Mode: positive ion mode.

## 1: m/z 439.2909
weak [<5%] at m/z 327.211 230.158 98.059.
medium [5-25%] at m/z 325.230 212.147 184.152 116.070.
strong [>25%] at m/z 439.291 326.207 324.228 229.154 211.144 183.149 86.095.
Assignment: C22H39N4O5+; most likely C22H38N4O5 as [M+H]+. No structure assigned. RT 153 s.
Fragment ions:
  86.095 C5H12N+
  98.059 C5H8NO+
  116.070 C5H10NO2+
  183.149 C10H19N2O+
  211.144 C11H19N2O2+
  229.154 C11H21N2O3+
  324.228 C17H30N3O3+
  439.291 C22H39N4O5+ precursor
Candidates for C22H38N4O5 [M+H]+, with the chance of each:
  CC(C)CC(N)C(=O)N1CCCC1C(=O)NC(CC(C)C)C(=O)N1CCCC1C(=O)O (in silico): 7%
  CCC(C)C(N)C(=O)N1CCCC1C(=O)NC(CC(C)C)C(=O)N1CCCC1C(=O)O (in silico): 4%
  CCC(C)C(NC(=O)C1CCCN1C(=O)C(N)CC(C)C)C(=O)N1CCCC1C(=O)O (in silico): 3%
  not listed: 86%

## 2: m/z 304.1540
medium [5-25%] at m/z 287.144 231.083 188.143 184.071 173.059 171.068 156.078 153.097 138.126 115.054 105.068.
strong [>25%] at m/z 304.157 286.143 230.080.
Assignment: C17H22NO4+; most likely C17H21NO4 as [M+H]+. No structure assigned. RT 199 s.
Fragment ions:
  105.068 C8H9+
  115.054 C9H7+
  138.126 C9H16N+
  156.078 C11H10N+
  173.059 C11H9O2+
  188.143 C13H18N+
  230.080 C13H12NO3+
  286.143 C17H20NO3+

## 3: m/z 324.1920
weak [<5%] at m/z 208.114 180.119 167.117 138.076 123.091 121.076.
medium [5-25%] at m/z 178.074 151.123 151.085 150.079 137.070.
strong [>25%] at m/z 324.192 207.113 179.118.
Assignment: C16H26N3O4+; most likely C16H25N3O4 as [M+H]+. No structure assigned. RT 178 s.
Fragment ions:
  121.076 C7H9N2+
  123.091 C7H11N2+
  137.070 C7H9N2O+
  151.085 C8H11N2O+
  151.123 C9H15N2+
  167.117 C9H15N2O+
  179.118 C10H15N2O+
  207.113 C11H15N2O2+
  324.192 C16H26N3O4+ precursor

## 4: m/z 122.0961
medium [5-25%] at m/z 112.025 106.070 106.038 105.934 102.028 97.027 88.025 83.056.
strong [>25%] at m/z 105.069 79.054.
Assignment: The ion is C8H12N+. RT 679 s.
Fragment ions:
  79.054 C6H7+
  105.069 C8H9+

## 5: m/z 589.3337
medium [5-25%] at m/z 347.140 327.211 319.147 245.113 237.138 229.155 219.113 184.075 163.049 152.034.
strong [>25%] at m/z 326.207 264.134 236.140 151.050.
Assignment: C29H45N6O7+; most likely C29H44N6O7 as [M+H]+. No structure assigned. RT 181 s.
Fragment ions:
  151.050 C7H7N2O2+
  152.034 C7H6NO3+
  163.049 C8H7N2O2+
  184.075 C12H10NO+
  229.155 C11H21N2O3+
  237.138 C16H17N2+

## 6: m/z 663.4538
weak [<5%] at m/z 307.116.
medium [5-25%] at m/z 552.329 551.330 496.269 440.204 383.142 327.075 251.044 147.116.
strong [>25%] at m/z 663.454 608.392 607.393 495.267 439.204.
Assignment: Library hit: Tris(2,4-di-tert-butylphenyl)phosphate; C42H63O4P; [M+H]+; CC(C)(C)c1ccc(OP(=O)(Oc2ccc(C(C)(C)C)cc2C(C)(C)C)Oc2ccc(C(C)(C)C)cc2C(C)(C)C)c(C(C)(C)C)c1. RT 573 s.
Fragment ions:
  327.075 C18H16O4P+
  383.142 C22H24O4P+
  439.204 C26H32O4P+
  495.267 C30H40O4P+
  551.330 C34H48O4P+
  607.393 C38H56O4P+
  663.454 C42H64O4P+ precursor

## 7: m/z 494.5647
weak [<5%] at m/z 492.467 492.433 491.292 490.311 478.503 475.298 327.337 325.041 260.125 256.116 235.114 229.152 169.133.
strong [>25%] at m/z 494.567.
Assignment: Not annotated. RT 559 s.

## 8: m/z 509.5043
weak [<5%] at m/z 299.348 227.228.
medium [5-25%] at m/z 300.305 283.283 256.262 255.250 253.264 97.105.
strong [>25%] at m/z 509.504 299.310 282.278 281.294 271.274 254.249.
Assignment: C32H65N2O2+; most likely C32H64N2O2 as [M+H]+. No structure assigned. RT 559 s.
Fragment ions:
  253.264 C16H33N2+
  254.249 C16H32NO+
  256.262 C16H34NO+
  271.274 C16H35N2O+
  281.294 C18H37N2+
  282.278 C18H36NO+
  509.504 C32H65N2O2+ precursor
Candidates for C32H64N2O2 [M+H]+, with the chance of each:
  N-[2-(tetradecanoylamino)ethyl]hexadecanamide, CCCCCCCCCCCCCCCC(=O)NCCNC(=O)CCCCCCCCCCCCC: 50%
  not listed: 50%

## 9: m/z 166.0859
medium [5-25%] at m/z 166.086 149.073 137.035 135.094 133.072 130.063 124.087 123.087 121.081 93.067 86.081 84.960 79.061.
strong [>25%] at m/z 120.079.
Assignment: The ion is C9H12NO2+. RT 361 s.
Fragment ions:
  120.079 C8H10N+
  130.063 C9H8N+
  166.086 C9H12NO2+ precursor
Candidates, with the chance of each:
  Cinnamic acid, O=C(O)C=Cc1ccccc1 as [M+NH4]+: 22%
  Phenylalanine, NC(Cc1ccccc1)C(=O)O as [M+H]+: 5%
  not listed: 73%

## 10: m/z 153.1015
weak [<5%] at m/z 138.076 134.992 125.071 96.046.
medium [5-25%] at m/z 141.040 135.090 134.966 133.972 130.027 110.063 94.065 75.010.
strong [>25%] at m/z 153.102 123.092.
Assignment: C8H13N2O+; most likely C8H12N2O as [M+H]+. No structure assigned. RT 319 s.
Fragment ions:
  94.065 C6H8N+
  123.092 C7H11N2+
  125.071 C6H9N2O+
  135.090 C8H11N2+
  153.102 C8H13N2O+ precursor

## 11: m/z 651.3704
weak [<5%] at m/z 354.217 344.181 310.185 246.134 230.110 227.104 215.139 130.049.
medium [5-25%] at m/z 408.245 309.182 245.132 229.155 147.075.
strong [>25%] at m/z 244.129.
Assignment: C31H51N6O9+; most likely C31H50N6O9 as [M+H]+. No structure assigned. RT 183 s.
Fragment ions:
  147.075 C5H11N2O3+
  215.139 C10H19N2O3+
  229.155 C11H21N2O3+
  244.129 C10H18N3O4+

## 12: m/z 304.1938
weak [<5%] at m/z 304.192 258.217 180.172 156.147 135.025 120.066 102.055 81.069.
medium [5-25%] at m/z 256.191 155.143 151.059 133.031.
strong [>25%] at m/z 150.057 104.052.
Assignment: C15H29NO3S, [M+H]+: CCCCCCCCCC(=O)NC(CCSC)C(=O)O or an isomer (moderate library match). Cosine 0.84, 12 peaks. RT 246 s.
Fragment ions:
  81.069 C6H9+
  102.055 C4H8NO2+
  104.052 C4H10NS+
  133.031 C5H9O2S+
  150.057 C5H12NO2S+
  155.143 C10H19O+
  180.172 C12H22N+
  256.191 C14H26NO3+
  304.192 C15H30NO3S+ precursor

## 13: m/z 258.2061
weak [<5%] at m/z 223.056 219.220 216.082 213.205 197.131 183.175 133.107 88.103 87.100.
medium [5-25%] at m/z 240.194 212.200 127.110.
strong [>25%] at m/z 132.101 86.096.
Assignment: C14H28NO3+; most likely C14H27NO3 as [M+H]+. No structure assigned. RT 226 s.
Fragment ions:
  86.096 C5H12N+
  127.110 C8H15O+
  132.101 C6H14NO2+
  212.200 C13H26NO+
  240.194 C14H26NO2+
Candidates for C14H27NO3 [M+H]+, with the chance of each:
  Leu-C8:0, CCCCCCCC(=O)NC(CC(C)C)C(=O)O: 14%
  3-methyl-2-(octanoylamino)pentanoic acid, CCCCCCCC(=O)NC(C(=O)O)C(C)CC (in silico): 6%
  not listed: 80%

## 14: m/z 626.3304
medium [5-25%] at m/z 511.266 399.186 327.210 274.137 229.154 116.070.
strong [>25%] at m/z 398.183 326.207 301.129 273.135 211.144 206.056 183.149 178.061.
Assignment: C31H44N7O7+; most likely C31H43N7O7 as [M+H]+. No structure assigned. Class: Carboxylic acids and derivatives. RT 190 s.
Fragment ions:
  116.070 C5H10NO2+
  178.061 C8H8N3O2+
  183.149 C10H19N2O+
  206.056 C9H8N3O3+
  211.144 C11H19N2O2+
  229.154 C11H21N2O3+
  398.183 C20H24N5O4+

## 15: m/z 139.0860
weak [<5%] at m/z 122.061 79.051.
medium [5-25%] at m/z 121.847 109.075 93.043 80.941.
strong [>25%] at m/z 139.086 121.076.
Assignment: C7H11N2O+; most likely C7H10N2O as [M+H]+. No structure assigned. RT 249 s.
Fragment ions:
  93.043 C5H5N2+
  109.075 C6H9N2+
  121.076 C7H9N2+
  122.061 C7H8NO+
  139.086 C7H11N2O+ precursor
Candidates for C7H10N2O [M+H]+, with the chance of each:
  2-(3-methylpyrazin-2-yl)ethanol, Cc1nccnc1CCO: 22%
  2-(6-methylpyrazin-2-yl)ethanol, Cc1cncc(CCO)n1: 21%
  2-(5-methylpyrazin-2-yl)ethanol, Cc1cnc(CCO)cn1: 5%
  3-(2-methyl-1H-imidazol-5-yl)prop-2-en-1-ol, Cc1ncc(C=CCO)[nH]1: 3%
  not listed: 49%

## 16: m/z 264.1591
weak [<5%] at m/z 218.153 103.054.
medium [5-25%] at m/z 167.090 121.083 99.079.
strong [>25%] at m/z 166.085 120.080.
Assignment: C15H21NO3, seen as [M+H]+. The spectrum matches Phe-C6:0, CCCCCC(=O)NC(Cc1ccccc1)C(=O)O (MSI level 2). RT 194 s.
Fragment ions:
  99.079 C6H11O+
  103.054 C8H7+
  120.080 C8H10N+ phenylalanine immonium
  166.085 C9H12NO2+
  218.153 C14H20NO+

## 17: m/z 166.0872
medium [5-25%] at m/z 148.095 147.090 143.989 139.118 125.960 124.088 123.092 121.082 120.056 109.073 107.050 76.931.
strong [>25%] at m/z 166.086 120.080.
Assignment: C9H12NO2+; most likely C9H11NO2 as [M+H]+. No structure assigned. RT 435 s.
Fragment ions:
  107.050 C7H7O+
  120.080 C8H10N+
  166.086 C9H12NO2+ precursor

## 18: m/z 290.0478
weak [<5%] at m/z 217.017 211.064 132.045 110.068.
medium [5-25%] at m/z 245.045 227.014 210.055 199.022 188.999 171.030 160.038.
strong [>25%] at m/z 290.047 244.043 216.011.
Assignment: C14H12NO4S+; most likely C14H11NO4S as [M+H]+. No structure assigned. RT 188 s.
Fragment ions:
  132.045 C8H6NO+
  160.038 C9H6NO2+
  199.022 C12H7OS+
  210.055 C13H8NO2+
  216.011 C11H6NO2S+
  227.014 C13H7O2S+
  244.043 C13H10NO2S+
  290.047 C14H12NO4S+ precursor
Candidates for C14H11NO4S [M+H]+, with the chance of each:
  O=C1C2=C(SCCC(C(=O)O)N2)C(=O)c2ccccc21 (in silico): 20%
  not listed: 80%

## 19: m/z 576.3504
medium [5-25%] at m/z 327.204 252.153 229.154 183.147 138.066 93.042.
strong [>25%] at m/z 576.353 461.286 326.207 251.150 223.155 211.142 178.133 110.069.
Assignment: C28H46N7O6+; most likely C28H45N7O6 as [M+H]+. No structure assigned. RT 671 s.
Fragment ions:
  110.069 C5H8N3+
  138.066 C6H8N3O+
  178.133 C10H16N3+
  211.142 C11H19N2O2+
  223.155 C11H19N4O+
  229.154 C11H21N2O3+
  576.353 C28H46N7O6+ precursor
Candidates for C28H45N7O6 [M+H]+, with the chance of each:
  CC(C)CC(NC(=O)C1CCCN1C(=O)C(CC(C)C)NC(=O)C(N)Cc1cnc[nH]1)C(=O)N1CCCC1C(=O)O: 13%
  CCC(C)C(NC(=O)C1CCCN1C(=O)C(NC(=O)C(N)Cc1cnc[nH]1)C(C)CC)C(=O)N1CCCC1C(=O)O (in silico): 4%
  CCC(C)C(NC(=O)C(N)Cc1cnc[nH]1)C(=O)N1CCCC1C(=O)NC(CC(C)C)C(=O)N1CCCC1C(=O)O (in silico): 3%
  not listed: 80%

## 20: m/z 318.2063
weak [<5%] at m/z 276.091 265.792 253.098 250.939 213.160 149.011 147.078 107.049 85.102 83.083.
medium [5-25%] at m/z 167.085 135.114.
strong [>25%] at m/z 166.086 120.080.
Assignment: The ion is C19H28NO3+. Class: Carboxylic acids and derivatives. RT 248 s.
Fragment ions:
  120.080 C8H10N+
  135.114 C10H15+
  166.086 C9H12NO2+
  167.085 C13H11+

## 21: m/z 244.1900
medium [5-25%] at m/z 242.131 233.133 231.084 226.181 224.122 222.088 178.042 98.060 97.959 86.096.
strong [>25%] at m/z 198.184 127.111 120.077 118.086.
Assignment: C13H26NO3+; most likely C13H25NO3 as [M+H]+. No structure assigned. Class: Carboxylic acids and derivatives. RT 210 s.
Fragment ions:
  86.096 C5H12N+
  98.060 C5H8NO+
  118.086 C5H12NO2+
  127.111 C8H15O+
  198.184 C12H24NO+
Candidates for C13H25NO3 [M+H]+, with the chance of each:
  Val-C8:0, CCCCCCCC(=O)NC(C(=O)O)C(C)C: 21%
  2-(octanoylamino)pentanoic acid, CCCCCCCC(=O)NC(CCC)C(=O)O: 9%
  not listed: 70%

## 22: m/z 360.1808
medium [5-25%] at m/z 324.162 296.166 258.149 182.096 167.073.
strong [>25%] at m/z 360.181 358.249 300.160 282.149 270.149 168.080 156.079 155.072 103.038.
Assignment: C20H26NO5+; most likely C20H25NO5 as [M+H]+. No structure assigned. RT 190 s.
Fragment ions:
  103.038 C4H7O3+
  156.079 C11H10N+
  168.080 C12H10N+
  182.096 C13H12N+
  258.149 C16H20NO2+
  270.149 C17H20NO2+
  282.149 C18H20NO2+
  296.166 C19H22NO2+
  300.160 C18H22NO3+

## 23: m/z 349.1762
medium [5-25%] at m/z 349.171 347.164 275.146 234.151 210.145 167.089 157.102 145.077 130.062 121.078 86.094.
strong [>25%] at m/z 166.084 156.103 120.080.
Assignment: C18H25N2O5+; most likely C18H24N2O5 as [M+H]+. No structure assigned. RT 187 s.
Fragment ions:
  86.094 C5H12N+
  120.080 C8H10N+
  145.077 C9H9N2+
  157.102 C12H13+
  166.084 C9H12NO2+
Candidates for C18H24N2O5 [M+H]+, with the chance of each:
  CC(C)CC(NC(=O)CC=O)C(=O)NC(Cc1ccccc1)C(=O)O: 10%
  not listed: 90%

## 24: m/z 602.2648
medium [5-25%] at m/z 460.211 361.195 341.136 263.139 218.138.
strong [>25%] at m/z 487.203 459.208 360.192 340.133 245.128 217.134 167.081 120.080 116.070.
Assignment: C29H40N5O7S+; most likely C29H39N5O7S as [M+H]+. No structure assigned. Class: Polypeptides. RT 169 s.
Fragment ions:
  116.070 C5H10NO2+
  120.080 C8H10N+
  167.081 C8H11N2O2+
  245.128 C14H17N2O2+
Candidates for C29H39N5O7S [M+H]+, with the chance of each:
  CSCCC(NC(=O)C1CCC(=O)N1)C(=O)N1CCCC1C(=O)NC(Cc1ccccc1)C(=O)N1CCCC1C(=O)O (in silico): 21%
  not listed: 79%

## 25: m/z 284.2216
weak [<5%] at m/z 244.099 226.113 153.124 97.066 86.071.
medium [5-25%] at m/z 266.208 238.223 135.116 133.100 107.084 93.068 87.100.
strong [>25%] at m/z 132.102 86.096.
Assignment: The ion is C16H30NO3+. RT 244 s.
Fragment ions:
  86.096 C5H12N+
  93.068 C7H9+
  107.084 C8H11+
  132.102 C6H14NO2+
  133.100 C10H13+
  135.116 C10H15+
  266.208 C16H28NO2+

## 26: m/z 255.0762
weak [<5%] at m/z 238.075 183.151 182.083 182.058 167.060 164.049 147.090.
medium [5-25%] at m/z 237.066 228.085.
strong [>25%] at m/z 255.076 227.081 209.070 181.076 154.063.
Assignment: C14H11N2O3+; most likely C14H10N2O3 as [M+H]+. No structure assigned. RT 189 s.
Fragment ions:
  154.063 C11H8N+
  181.076 C12H9N2+
  182.058 C12H8NO+
  209.070 C13H9N2O+
  227.081 C13H11N2O2+
  237.066 C14H9N2O2+
  255.076 C14H11N2O3+ precursor
Candidates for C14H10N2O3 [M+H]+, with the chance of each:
  9H-Pyrido(3,4-b)indole-3-carboxylic acid, 1-acetyl-, CC(=O)c1nc(C(=O)O)cc2c1[nH]c1ccccc12: 15%
  O=C(O)c1cc2c([nH]c3ccccc32)c(C=CO)n1 (in silico): 10%
  not listed: 75%

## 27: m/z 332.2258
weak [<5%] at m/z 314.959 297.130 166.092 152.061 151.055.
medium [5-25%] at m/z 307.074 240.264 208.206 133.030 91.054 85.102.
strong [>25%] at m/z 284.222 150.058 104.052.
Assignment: Tentative: Met-C12:0 (C17H33NO3S, [M+H]+), CCCCCCCCCCCC(=O)NC(CCSC)C(=O)O, or a close isomer. The spectrum does not place double bonds or branches. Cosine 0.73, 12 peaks. RT 290 s.
Fragment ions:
  85.102 C6H13+
  104.052 C4H10NS+
  133.030 C5H9O2S+
  150.058 C5H12NO2S+
  208.206 C14H26N+
  284.222 C16H30NO3+

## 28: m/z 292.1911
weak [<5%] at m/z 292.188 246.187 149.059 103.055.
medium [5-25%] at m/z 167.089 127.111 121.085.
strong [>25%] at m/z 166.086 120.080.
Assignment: [M+H]+ of Phe-C8:0 (C17H25NO3); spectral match. CCCCCCCC(=O)NC(Cc1ccccc1)C(=O)O. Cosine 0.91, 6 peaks. RT 228 s.
Fragment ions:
  103.055 C8H7+
  120.080 C8H10N+ phenylalanine immonium
  127.111 C8H15O+
  149.059 C9H9O2+
  166.086 C9H12NO2+
  292.188 C17H26NO3+ precursor

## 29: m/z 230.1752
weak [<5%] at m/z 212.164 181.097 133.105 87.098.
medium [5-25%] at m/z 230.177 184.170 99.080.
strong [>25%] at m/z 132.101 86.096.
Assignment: C12H24NO3+; most likely C12H23NO3 as [M+H]+. No structure assigned. RT 191 s.
Fragment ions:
  86.096 C5H12N+
  99.080 C6H11O+
  132.101 C6H14NO2+
  184.170 C11H22NO+

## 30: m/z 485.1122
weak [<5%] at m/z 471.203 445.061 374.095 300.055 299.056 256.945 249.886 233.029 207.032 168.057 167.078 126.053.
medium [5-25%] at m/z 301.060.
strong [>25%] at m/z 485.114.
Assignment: The ion is C23H21F3N2NaO3S+. Another ion of the same compound would help confirm this. RT 356 s.

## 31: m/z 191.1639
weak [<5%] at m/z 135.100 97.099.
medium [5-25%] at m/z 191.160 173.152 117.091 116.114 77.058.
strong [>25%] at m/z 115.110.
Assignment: C10H23O3+; most likely C10H22O3 as [M+H]+. No structure assigned. RT 184 s.
Fragment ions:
  77.058 C3H9O2+
  115.110 C7H15O+
  117.091 C6H13O2+
  173.152 C10H21O2+
Candidates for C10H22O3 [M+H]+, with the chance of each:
  1-(1-butoxypropan-2-yloxy)propan-2-ol, CCCCOCC(C)OCC(C)O: 30%
  not listed: 70%

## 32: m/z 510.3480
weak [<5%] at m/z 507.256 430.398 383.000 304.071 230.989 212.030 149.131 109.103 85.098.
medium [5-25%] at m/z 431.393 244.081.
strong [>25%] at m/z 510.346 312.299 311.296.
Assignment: Unknown. RT 355 s.

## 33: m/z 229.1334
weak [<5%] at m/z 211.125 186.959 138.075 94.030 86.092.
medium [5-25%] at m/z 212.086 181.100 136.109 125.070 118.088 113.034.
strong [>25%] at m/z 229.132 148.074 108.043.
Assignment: C14H17N2O+; most likely C14H16N2O as [M+H]+. No structure assigned. RT 182 s.
Fragment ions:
  94.030 C5H4NO+
  108.043 C6H6NO+
  125.070 C6H9N2O+
  148.074 C9H10NO+
  229.132 C14H17N2O+ precursor

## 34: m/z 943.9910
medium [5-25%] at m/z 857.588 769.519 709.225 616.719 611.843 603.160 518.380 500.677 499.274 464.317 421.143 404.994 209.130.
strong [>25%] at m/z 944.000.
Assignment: Unassigned. RT 627 s.

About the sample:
Sample origin: Escherichia coli
Acquired on: maXis 4G
Study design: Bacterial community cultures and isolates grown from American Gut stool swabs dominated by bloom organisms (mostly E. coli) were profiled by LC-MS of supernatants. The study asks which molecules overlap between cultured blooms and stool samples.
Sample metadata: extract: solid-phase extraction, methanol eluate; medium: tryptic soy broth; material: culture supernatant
Data set: AMG Bloom Attack
